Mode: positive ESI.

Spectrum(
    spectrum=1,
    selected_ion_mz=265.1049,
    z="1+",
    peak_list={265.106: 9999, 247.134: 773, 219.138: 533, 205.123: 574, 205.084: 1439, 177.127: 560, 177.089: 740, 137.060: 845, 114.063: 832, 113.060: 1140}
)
Ion C12H18NaO5+, likely [M+Na]+ of C12H18O5; structure open. Confidence 0.98. It comes off at 368 s.
Peak assignments: m/z 265.106 precursor | m/z 205.084 C10H14NaO3+ (C2H4O2 lost) | m/z 177.089 C9H14NaO2+ (C3H4O3 lost) | m/z 137.060 C8H9O2+ (C4H9NaO3 lost) | m/z 113.060 C6H9O2+ (C6H9NaO3 lost)

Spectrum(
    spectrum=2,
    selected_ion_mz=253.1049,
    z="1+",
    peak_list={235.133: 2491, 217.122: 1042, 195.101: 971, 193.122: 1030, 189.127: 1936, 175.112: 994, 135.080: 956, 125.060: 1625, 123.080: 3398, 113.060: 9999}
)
Ion C11H18NaO5+, likely [M+Na]+ of C11H18O5; structure open. Another ion of the same compound would help confirm this. Confidence 0.91. It comes off at 369 s.
Peak assignments: m/z 195.101 C11H15O3+ (H3NaO2 lost) | m/z 135.080 C9H11O+ (C2H7NaO4 lost) | m/z 125.060 C7H9O2+ (C4H9NaO3 lost) | m/z 113.060 C6H9O2+ (C5H9NaO3 lost)

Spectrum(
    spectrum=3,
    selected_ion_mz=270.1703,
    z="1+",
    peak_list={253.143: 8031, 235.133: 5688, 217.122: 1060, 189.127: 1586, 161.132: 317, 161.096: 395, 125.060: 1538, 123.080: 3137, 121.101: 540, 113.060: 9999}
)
Composition C14H24NO4+; not identified further. Confidence 1.00. It comes off at 369 s.
Peak assignments: m/z 253.143 C14H21O4+ (NH3 lost) | m/z 235.133 C14H19O3+ (H2O + NH3 lost) | m/z 217.122 C14H17O2+ (2 H2O + NH3 lost) | m/z 189.127 C13H17O+ (CH7NO3 lost) | m/z 125.060 C7H9O2+ (C7H15NO2 lost) | m/z 113.060 C6H9O2+ (C8H15NO2 lost)

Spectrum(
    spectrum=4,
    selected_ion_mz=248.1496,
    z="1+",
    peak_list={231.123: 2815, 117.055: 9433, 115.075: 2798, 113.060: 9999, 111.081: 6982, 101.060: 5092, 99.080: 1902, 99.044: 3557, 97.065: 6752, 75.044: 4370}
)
Ion C11H22NO5+, likely [M+NH4]+ of C11H18O5; structure open. Confidence 0.96. It comes off at 379 s.
Peak assignments: m/z 231.123 C11H19O5+ (NH3 lost) | m/z 117.055 C5H9O3+ (C6H13NO2 lost) | m/z 115.075 C6H11O2+ (C5H11NO3 lost) | m/z 113.060 C6H9O2+ (C5H13NO3 lost) | m/z 111.081 C7H11O+ (C4H11NO4 lost) | m/z 101.060 C5H9O2+ (C6H13NO3 lost) | m/z 99.080 C6H11O+ (C5H11NO4 lost) | m/z 99.044 C5H7O2+ (C6H15NO3 lost) | m/z 97.065 C6H9O+ (C5H13NO4 lost) | m/z 75.044 C3H7O2+ (C8H15NO3 lost)

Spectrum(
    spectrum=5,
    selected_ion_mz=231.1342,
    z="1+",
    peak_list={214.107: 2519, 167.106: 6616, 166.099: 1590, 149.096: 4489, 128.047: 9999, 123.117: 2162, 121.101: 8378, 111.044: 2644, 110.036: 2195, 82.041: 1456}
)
Ion C10H19N2O4+, likely [M+NH4]+ of C10H15NO4; structure open. Confidence 0.95. It comes off at 380 s.
Peak assignments: m/z 214.107 C10H16NO4+ (NH3 lost) | m/z 123.117 C9H15+ (CH4N2O4 lost) | m/z 111.044 C6H7O2+ (C4H12N2O2 lost) | m/z 110.036 C6H6O2+•

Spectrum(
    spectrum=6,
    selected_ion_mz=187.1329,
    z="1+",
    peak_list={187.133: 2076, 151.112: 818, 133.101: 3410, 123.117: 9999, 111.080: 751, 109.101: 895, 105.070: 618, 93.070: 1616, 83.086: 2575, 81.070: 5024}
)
Ion C10H19O3+, likely [M+H]+ of C10H18O3; structure open. Confidence 0.89. It comes off at 381 s.
Peak assignments: m/z 187.133 precursor | m/z 151.112 C10H15O+ (2 H2O lost) | m/z 133.101 C10H13+ (3 H2O lost) | m/z 123.117 C9H15+ (CH2O2 + H2O lost) | m/z 111.080 C7H11O+ (C3H8O2 lost) | m/z 109.101 C8H13+ (C2H6O3 lost) | m/z 105.070 C8H9+ (C2H10O3 lost) | m/z 93.070 C7H9+ (C3H10O3 lost) | m/z 83.086 C6H11+ (C4H8O3 lost) | m/z 81.070 C6H9+ (C4H10O3 lost)

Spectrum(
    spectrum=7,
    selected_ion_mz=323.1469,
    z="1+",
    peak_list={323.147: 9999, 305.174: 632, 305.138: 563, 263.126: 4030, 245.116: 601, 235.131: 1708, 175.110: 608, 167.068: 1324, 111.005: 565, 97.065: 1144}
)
Ion C15H24NaO6+, likely [M+Na]+ of C15H24O6; structure open. Confidence 0.95. It comes off at 382 s.
Peak assignments: m/z 323.147 precursor | m/z 263.126 C13H20NaO4+ (C2H4O2 lost) | m/z 235.131 C12H20NaO3+ (C3H4O3 lost) | m/z 175.110 C10H16NaO+ (C5H8O5 lost) | m/z 167.068 C7H12NaO3+ (C8H12O3 lost) | m/z 111.005 C3H4NaO3+ | m/z 97.065 C6H9O+

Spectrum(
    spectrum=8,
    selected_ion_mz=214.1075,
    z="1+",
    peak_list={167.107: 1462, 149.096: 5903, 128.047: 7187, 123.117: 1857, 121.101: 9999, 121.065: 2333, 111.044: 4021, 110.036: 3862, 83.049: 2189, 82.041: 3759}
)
Composition C10H16NO4+; not identified further. Confidence 0.99. It comes off at 382 s.
Peak assignments: m/z 123.117 C9H15+ (CHNO4 lost) | m/z 121.065 C8H9O+ (C2H7NO3 lost) | m/z 111.044 C6H7O2+ (C4H9NO2 lost) | m/z 110.036 C6H6O2+• | m/z 83.049 C5H7O+ (C5H9NO3 lost)

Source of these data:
Source given for the study: environmental samples
Instrument: Q Exactive
Preparation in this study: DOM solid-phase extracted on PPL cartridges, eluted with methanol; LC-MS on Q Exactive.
Setting: water depth 2 m
Extract: PPL solid-phase extraction, methanol
Material: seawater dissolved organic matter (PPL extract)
Project: DOM - Patagonia Fjord
